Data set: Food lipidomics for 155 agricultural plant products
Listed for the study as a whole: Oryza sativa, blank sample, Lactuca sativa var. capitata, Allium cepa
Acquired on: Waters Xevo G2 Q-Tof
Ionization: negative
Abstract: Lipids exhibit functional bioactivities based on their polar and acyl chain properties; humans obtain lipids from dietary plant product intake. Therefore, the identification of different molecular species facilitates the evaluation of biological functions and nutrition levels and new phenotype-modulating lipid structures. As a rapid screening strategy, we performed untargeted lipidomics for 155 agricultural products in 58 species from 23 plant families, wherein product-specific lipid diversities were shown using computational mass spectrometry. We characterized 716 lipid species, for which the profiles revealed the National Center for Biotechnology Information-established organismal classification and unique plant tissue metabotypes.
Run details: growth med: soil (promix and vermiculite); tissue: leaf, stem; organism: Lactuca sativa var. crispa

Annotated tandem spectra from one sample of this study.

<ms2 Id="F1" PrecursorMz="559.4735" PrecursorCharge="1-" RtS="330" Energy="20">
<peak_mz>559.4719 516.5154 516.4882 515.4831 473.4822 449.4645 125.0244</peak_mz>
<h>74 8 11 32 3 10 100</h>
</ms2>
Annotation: C36H63O4-; most likely C36H64O4 as [M-H]-. No structure assigned. Estimated probability 0.95.
Annotated peaks: 125.0244 C6H5O3- | 515.4831 C35H63O2- loss of CO2 | 559.4719 C36H63O4- (precursor)
Ranked candidates for C36H64O4 [M-H]-: CCCCCCCCCCCCCCCCCCCCCCCCCCCCCC(=O)c1c(O)cc(O)cc1O (in silico): 0.18 | something else: 0.82

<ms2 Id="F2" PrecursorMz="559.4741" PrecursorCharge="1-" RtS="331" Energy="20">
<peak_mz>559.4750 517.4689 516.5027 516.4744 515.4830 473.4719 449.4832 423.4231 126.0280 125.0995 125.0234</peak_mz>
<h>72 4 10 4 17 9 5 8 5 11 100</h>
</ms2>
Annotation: C36H63O4-; most likely C36H64O4 as [M-H]-. No structure assigned. Estimated probability 0.92.
Annotated peaks: 125.0234 C6H5O3- | 423.4231 C28H55O2- | 473.4719 C33H61O- loss of C3H2O3 | 515.4830 C35H63O2- loss of CO2 | 559.4750 C36H63O4- (precursor)
Ranked candidates for C36H64O4 [M-H]-: CCCCCCCCCCCCCCCCCCCCCCCCCCCCCC(=O)c1c(O)cc(O)cc1O (in silico): 0.12 | something else: 0.88

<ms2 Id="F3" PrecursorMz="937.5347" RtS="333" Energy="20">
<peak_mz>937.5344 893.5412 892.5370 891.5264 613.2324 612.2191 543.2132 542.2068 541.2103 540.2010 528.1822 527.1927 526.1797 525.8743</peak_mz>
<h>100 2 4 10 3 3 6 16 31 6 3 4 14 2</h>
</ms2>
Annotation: Unassigned.

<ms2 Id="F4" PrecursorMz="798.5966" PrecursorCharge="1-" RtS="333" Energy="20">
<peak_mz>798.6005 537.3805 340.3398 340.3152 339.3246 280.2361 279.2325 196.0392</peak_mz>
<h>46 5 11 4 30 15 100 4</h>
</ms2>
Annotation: Fragments are those of a phosphatidylethanolamine. Mass fits PE 18:2_22:0, C45H86NO8P, as [M-H]-. Chain lengths come from the fragments; sn-positions and double-bond positions are open.
Annotated peaks: 279.2325 C18H31O2- | 339.3246 C22H43O2- | 798.6005 C45H85NO8P- (precursor)

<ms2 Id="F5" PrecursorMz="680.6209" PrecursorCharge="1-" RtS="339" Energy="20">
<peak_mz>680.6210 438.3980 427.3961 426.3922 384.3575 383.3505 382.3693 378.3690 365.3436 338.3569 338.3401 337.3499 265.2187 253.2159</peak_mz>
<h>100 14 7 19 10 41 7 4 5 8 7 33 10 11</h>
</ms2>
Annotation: C42H82NO5-; most likely C42H83NO5 as [M-H]-. No structure assigned. Likely class: Sphingolipids. Estimated probability 0.97.
Annotated peaks: 253.2159 C16H29O2- | 265.2187 C17H29O2- | 337.3499 C23H45O- | 338.3401 C22H44NO- | 365.3436 C24H45O2- | 382.3693 C24H48NO2- | 383.3505 C24H47O3- | 426.3922 C26H52NO3- | 438.3980 C27H52NO3- | 680.6210 C42H82NO5- (precursor)

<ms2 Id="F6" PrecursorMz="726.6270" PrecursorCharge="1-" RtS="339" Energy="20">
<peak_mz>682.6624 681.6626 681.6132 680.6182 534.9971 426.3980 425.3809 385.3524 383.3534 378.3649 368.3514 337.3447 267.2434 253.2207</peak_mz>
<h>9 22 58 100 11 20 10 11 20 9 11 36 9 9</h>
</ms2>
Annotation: Composition C43H84NO7-; not identified further. Likely class: Sphingolipids. Estimated probability 0.97.
Annotated peaks: 337.3447 C23H45O- | 368.3514 C23H46NO2- | 383.3534 C24H47O3- | 426.3980 C26H52NO3- | 680.6182 C42H82NO5- loss of CH2O2

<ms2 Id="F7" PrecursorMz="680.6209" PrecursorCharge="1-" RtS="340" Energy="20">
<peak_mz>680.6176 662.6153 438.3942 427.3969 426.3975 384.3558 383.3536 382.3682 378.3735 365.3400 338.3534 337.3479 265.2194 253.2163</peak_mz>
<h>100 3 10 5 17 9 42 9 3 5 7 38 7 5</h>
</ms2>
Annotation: C42H82NO5-; most likely C42H83NO5 as [M-H]-. No structure assigned. Estimated probability 0.98.
Annotated peaks: 253.2163 C16H29O2- | 265.2194 C17H29O2- | 337.3479 C23H45O- | 365.3400 C24H45O2- | 378.3735 C25H48NO- | 382.3682 C24H48NO2- | 383.3536 C24H47O3- | 426.3975 C26H52NO3- | 438.3942 C27H52NO3- | 662.6153 C42H80NO4- loss of H2O | 680.6176 C42H82NO5- (precursor)

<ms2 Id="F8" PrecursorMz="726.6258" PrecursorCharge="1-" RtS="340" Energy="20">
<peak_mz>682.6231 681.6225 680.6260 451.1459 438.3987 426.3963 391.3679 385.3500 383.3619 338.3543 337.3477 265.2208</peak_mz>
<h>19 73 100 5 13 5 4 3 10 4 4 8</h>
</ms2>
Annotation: Composition C43H84NO7-; not identified further. Estimated probability 1.00.
Annotated peaks: 337.3477 C23H45O- | 426.3963 C26H52NO3- | 438.3987 C27H52NO3- | 680.6260 C42H82NO5- loss of CH2O2

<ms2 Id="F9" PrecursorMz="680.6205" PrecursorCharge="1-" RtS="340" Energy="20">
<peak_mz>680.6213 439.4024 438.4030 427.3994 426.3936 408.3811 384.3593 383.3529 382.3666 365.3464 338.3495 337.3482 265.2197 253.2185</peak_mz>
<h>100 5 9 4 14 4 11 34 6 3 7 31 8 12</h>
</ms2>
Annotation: Composition C42H82NO5-; not identified further. Likely class: Sphingolipids. Estimated probability 1.00.
Annotated peaks: 253.2185 C16H29O2- | 265.2197 C17H29O2- | 337.3482 C23H45O- | 365.3464 C24H45O2- | 382.3666 C24H48NO2- | 383.3529 C24H47O3- | 408.3811 C26H50NO2- | 426.3936 C26H52NO3- | 680.6213 C42H82NO5- (precursor)

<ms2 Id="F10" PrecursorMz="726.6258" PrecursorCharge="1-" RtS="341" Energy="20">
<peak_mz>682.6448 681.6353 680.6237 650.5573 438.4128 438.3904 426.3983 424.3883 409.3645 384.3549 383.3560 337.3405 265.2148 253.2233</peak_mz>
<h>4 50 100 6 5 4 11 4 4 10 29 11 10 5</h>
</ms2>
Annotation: Composition C43H84NO7-; not identified further. Estimated probability 1.00.
Annotated peaks: 265.2148 C17H29O2- | 426.3983 C26H52NO3- | 680.6237 C42H82NO5- loss of CH2O2

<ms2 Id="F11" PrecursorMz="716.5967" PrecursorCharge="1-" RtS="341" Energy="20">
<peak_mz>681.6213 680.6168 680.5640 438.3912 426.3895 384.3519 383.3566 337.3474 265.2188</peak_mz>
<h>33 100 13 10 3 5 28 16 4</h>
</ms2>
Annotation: C42H83ClNO5-; most likely C42H83NO5 as [M+Cl]-. No structure assigned. Likely class: Sphingolipids. Estimated probability 0.93.
Annotated peaks: 337.3474 C23H45O- | 384.3519 C23H46NO3- | 680.6168 C42H82NO5- loss of HCl

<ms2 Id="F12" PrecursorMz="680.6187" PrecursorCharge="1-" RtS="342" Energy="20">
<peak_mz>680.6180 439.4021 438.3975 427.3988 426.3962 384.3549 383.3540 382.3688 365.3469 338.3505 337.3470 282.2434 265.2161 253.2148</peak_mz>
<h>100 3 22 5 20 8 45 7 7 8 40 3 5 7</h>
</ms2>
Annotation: C42H82NO5-; most likely C42H83NO5 as [M-H]-. No structure assigned. Estimated probability 0.98.
Annotated peaks: 265.2161 C17H29O2- | 282.2434 C17H32NO2- | 337.3470 C23H45O- | 382.3688 C24H48NO2- | 383.3540 C24H47O3- | 426.3962 C26H52NO3- | 438.3975 C27H52NO3- | 680.6180 C42H82NO5- (precursor)

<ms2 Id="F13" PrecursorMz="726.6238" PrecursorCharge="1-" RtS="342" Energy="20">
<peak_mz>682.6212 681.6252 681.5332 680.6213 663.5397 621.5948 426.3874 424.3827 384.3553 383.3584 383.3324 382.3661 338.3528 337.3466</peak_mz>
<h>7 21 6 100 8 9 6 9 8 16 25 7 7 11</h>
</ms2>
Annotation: Composition C43H84NO7-; not identified further. Likely class: Sphingolipids. Estimated probability 1.00.
Annotated peaks: 337.3466 C23H45O- | 382.3661 C24H48NO2- | 383.3324 C27H43O- | 424.3827 C26H50NO3- | 680.6213 C42H82NO5- loss of CH2O2

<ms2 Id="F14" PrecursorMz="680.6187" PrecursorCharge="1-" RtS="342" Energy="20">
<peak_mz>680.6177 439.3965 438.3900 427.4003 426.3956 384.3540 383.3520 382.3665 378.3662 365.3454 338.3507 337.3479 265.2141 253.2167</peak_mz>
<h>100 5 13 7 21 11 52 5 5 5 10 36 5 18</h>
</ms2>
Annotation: C42H82NO5-; most likely C42H83NO5 as [M-H]-. No structure assigned. Likely class: Sphingolipids. Estimated probability 0.98.
Annotated peaks: 253.2167 C16H29O2- | 337.3479 C23H45O- | 365.3454 C24H45O2- | 382.3665 C24H48NO2- | 383.3520 C24H47O3- | 426.3956 C26H52NO3- | 680.6177 C42H82NO5- (precursor)

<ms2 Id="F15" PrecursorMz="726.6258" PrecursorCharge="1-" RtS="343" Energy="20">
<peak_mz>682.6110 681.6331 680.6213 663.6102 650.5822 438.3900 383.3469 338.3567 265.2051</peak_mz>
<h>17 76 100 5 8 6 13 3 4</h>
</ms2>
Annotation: Composition C43H84NO7-; not identified further. Likely class: Sphingolipids. Estimated probability 1.00.
Annotated peaks: 680.6213 C42H82NO5- loss of CH2O2

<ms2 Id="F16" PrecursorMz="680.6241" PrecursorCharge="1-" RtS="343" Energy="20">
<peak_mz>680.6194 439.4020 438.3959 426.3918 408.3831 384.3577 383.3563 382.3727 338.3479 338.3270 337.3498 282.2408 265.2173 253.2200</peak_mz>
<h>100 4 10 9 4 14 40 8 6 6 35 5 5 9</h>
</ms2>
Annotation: C42H82NO5-; most likely C42H83NO5 as [M-H]-. No structure assigned. Likely class: Sphingolipids. Estimated probability 0.98.
Annotated peaks: 253.2200 C16H29O2- | 265.2173 C17H29O2- | 337.3498 C23H45O- | 382.3727 C24H48NO2- | 383.3563 C24H47O3- | 408.3831 C26H50NO2- | 426.3918 C26H52NO3- | 438.3959 C27H52NO3- | 680.6194 C42H82NO5- (precursor)

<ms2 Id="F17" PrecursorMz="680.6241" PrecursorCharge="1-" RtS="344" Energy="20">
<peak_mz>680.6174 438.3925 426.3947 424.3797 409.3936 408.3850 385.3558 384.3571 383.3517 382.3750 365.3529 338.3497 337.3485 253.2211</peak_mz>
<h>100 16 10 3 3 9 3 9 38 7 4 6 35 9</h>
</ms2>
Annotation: C42H82NO5-; most likely C42H83NO5 as [M-H]-. No structure assigned. Estimated probability 0.95.
Annotated peaks: 337.3485 C23H45O- | 383.3517 C24H47O3- | 408.3850 C26H50NO2- | 424.3797 C26H50NO3- | 426.3947 C26H52NO3- | 438.3925 C27H52NO3- | 680.6174 C42H82NO5- (precursor)

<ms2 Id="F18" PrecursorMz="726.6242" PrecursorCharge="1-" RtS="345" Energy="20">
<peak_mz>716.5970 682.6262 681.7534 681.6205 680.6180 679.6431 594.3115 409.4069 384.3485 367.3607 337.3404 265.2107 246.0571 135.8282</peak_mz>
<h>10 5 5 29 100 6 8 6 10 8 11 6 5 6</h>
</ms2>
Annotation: Composition C43H84NO7-; not identified further. Likely class: Sphingolipids. Estimated probability 0.95.
Annotated peaks: 367.3607 C24H47O2- | 384.3485 C23H46NO3- | 409.4069 C27H53O2- | 680.6180 C42H82NO5- loss of CH2O2

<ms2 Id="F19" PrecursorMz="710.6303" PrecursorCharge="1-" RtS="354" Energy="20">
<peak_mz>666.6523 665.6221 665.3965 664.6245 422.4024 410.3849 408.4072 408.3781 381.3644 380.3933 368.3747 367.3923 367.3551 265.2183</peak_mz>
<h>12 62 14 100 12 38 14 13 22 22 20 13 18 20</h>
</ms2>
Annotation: Composition C43H84NO6-; not identified further. Likely class: Sphingolipids. Estimated probability 0.98.
Annotated peaks: 265.2183 C17H29O2- | 367.3551 C24H47O2- | 367.3923 C25H51O- | 380.3933 C25H50NO- | 422.4024 C27H52NO2- | 664.6245 C42H82NO4- loss of CH2O2

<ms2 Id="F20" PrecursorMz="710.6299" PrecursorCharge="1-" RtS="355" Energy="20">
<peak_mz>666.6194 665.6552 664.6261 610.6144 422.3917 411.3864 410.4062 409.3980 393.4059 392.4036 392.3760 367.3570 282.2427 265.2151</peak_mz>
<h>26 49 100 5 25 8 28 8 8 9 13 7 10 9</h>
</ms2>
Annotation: Composition C43H84NO6-; not identified further. Estimated probability 0.95.
Annotated peaks: 265.2151 C17H29O2- | 282.2427 C17H32NO2- | 367.3570 C24H47O2- | 411.3864 C26H51O3- | 610.6144 C39H80NO3- | 664.6261 C42H82NO4- loss of CH2O2

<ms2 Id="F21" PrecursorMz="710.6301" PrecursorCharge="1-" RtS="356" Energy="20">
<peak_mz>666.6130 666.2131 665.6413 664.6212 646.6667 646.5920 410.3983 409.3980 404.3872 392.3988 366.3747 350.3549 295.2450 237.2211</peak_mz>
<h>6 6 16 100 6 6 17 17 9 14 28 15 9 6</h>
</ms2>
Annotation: Composition C43H84NO6-; not identified further. Estimated probability 1.00.
Annotated peaks: 237.2211 C16H29O- | 295.2450 C22H31- | 366.3747 C24H48NO- | 404.3872 C27H50NO- | 410.3983 C26H52NO2- | 664.6212 C42H82NO4- loss of CH2O2

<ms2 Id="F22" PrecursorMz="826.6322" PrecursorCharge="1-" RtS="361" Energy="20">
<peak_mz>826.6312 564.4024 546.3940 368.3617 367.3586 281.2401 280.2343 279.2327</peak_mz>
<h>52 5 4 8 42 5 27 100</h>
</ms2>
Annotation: phosphatidylethanolamine; PE 18:2_24:0; C47H90NO8P; [M-H]-.
Annotated peaks: 279.2327 C18H31O2- | 367.3586 C24H47O2- | 546.3940 C29H57NO6P- | 564.4024 C29H59NO7P- | 826.6312 C47H89NO8P- (precursor)

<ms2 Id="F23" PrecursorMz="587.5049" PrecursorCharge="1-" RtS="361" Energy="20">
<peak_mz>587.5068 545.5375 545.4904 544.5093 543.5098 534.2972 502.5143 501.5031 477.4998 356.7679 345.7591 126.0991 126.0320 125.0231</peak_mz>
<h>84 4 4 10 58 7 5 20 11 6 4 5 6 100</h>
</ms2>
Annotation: C38H67O4-; most likely C38H68O4 as [M-H]-. No structure assigned. Estimated probability 0.96.
Annotated peaks: 125.0231 C6H5O3- | 501.5031 C35H65O- loss of C3H2O3 | 543.5098 C37H67O2- loss of CO2 | 587.5068 C38H67O4- (precursor)
Ranked candidates for C38H68O4 [M-H]-: CCCCCCCCCCCCCCCCCCCCCCCCCCCCCCCC(=O)c1c(O)cc(O)cc1O (in silico): 0.10 | something else: 0.90

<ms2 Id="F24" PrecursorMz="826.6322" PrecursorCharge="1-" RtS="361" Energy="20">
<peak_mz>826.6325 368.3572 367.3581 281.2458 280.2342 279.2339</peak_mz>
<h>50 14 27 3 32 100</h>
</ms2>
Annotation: Level 3: PE 18:2_24:0 | C47H90NO8P | [M-H]-. Chain lengths come from the fragments; sn-positions and double-bond positions are open.
Annotated peaks: 279.2339 C18H31O2- | 367.3581 C24H47O2- | 826.6325 C47H89NO8P- (precursor)

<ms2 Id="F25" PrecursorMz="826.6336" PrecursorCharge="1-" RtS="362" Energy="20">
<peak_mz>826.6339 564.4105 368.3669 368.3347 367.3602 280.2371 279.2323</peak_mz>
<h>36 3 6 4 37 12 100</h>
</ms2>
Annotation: C47H89NO8P-; most likely C47H90NO8P as [M-H]-. No structure assigned. Likely class: Glycerophospholipids. Estimated probability 1.00.
Annotated peaks: 279.2323 C18H31O2- | 367.3602 C24H47O2- | 368.3347 C26H42N- | 826.6339 C47H89NO8P- (precursor)

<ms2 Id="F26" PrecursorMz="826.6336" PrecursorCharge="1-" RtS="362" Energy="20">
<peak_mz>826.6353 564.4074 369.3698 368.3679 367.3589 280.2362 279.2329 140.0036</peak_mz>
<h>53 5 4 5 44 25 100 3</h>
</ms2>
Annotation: Composition C47H89NO8P-; not identified further. Estimated probability 1.00.
Annotated peaks: 279.2329 C18H31O2- | 367.3589 C24H47O2- | 564.4074 C29H59NO7P- | 826.6353 C47H89NO8P- (precursor)

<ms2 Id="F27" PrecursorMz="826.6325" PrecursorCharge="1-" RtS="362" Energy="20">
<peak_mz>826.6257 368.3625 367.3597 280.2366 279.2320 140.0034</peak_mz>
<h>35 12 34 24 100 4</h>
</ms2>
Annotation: C47H89NO8P-; most likely C47H90NO8P as [M-H]-. No structure assigned. Likely class: Glycerophospholipids. Estimated probability 1.00.
Annotated peaks: 279.2320 C18H31O2- | 367.3597 C24H47O2- | 826.6257 C47H89NO8P- (precursor)

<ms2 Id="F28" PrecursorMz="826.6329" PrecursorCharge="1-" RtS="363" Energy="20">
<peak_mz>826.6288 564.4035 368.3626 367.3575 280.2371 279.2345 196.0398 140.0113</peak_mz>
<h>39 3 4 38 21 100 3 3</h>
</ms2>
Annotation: Level 3: PE 18:2_24:0 | C47H90NO8P | [M-H]-.
Annotated peaks: 279.2345 C18H31O2- | 367.3575 C24H47O2- | 826.6288 C47H89NO8P- (precursor)

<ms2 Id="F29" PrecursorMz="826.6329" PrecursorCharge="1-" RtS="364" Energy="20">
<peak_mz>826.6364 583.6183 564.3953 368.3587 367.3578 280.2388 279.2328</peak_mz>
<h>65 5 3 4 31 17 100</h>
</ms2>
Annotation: Lipid: PE 18:2_24:0 (C47H90NO8P, [M-H]-).
Annotated peaks: 279.2328 C18H31O2- | 367.3578 C24H47O2- | 583.6183 C42H79- | 826.6364 C47H89NO8P- (precursor)

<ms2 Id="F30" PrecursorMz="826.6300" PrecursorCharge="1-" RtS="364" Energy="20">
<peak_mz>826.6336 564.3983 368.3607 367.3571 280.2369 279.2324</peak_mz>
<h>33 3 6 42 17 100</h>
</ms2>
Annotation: Level 3: PE 18:2_24:0 | C47H90NO8P | [M-H]-. Double-bond positions are not determined.
Annotated peaks: 279.2324 C18H31O2- | 367.3571 C24H47O2- | 826.6336 C47H89NO8P- (precursor)

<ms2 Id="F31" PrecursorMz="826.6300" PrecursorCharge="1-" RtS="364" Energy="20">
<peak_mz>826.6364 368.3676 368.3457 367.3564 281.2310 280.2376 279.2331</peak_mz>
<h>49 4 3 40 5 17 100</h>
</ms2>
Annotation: Lipid: PE 18:2_24:0 (C47H90NO8P, [M-H]-). Chain lengths come from the fragments; sn-positions and double-bond positions are open.
Annotated peaks: 279.2331 C18H31O2- | 367.3564 C24H47O2- | 826.6364 C47H89NO8P- (precursor)

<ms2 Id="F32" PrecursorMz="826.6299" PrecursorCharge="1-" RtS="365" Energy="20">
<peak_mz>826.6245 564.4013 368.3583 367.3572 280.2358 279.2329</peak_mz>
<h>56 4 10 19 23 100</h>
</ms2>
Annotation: C47H89NO8P-; most likely C47H90NO8P as [M-H]-. No structure assigned. Likely class: Glycerophospholipids. Estimated probability 1.00.
Annotated peaks: 279.2329 C18H31O2- | 367.3572 C24H47O2- | 564.4013 C29H59NO7P- | 826.6245 C47H89NO8P- (precursor)
